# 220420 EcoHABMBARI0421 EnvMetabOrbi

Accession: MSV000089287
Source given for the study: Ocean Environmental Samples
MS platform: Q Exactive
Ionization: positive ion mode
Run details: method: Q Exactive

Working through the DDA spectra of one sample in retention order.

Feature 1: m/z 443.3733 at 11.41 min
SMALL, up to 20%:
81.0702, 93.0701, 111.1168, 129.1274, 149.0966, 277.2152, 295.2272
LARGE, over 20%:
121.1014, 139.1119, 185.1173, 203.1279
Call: Ion C26H51O5+, likely [M+H]+ of C26H50O5; structure open. Likely class: Fatty Acyls. Confidence 0.95.

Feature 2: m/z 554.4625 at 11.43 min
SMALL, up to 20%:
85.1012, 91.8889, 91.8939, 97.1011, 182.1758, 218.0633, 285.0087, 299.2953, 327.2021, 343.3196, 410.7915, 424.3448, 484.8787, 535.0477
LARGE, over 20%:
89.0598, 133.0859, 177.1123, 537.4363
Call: Ion C29H64NO8+, likely [M+NH4]+ of C29H60O8; structure open. Confidence 0.94.
Candidates for C29H60O8 [M+NH4]+, with the chance of each: CCCCCCCCCCCCCCCOCCOCCOCCOCCOCCOCCOCCO 48% | other 52%

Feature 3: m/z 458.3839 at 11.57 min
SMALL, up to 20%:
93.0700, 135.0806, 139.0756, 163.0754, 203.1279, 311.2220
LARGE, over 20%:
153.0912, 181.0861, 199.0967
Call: Composition C26H52NO5+; not identified further. Likely class: Fatty Acyls. Confidence 0.98.

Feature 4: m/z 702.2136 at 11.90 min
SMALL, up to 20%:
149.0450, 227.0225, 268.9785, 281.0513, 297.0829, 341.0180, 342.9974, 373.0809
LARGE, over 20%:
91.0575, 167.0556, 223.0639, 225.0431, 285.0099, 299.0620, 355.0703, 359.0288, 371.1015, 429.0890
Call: No confident match or formula.

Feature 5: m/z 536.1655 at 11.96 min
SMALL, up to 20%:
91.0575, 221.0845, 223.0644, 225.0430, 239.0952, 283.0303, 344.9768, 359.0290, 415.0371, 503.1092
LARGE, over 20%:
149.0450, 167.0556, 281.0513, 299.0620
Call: Unknown.

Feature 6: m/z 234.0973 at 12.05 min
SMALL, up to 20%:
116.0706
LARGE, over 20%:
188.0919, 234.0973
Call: Ion C9H16NO6+, likely [M+H]+ of C9H15NO6; structure open. Likely class: Carboxylic acids and derivatives. Confidence 0.92.
Candidates for C9H15NO6 [M+H]+, with the chance of each: 3-[bis(2-carboxyethyl)amino]propanoic acid, O=C(O)CCN(CCC(=O)O)CCC(=O)O 15% | other 85%

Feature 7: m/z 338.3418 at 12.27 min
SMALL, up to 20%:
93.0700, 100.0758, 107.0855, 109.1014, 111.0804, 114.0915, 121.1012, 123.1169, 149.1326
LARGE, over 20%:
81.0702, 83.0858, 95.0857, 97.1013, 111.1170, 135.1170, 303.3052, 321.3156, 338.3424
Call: Ion C22H44NO+, likely [M+H]+ of C22H43NO; structure open. Likely class: Fatty Acyls. Confidence 0.96.
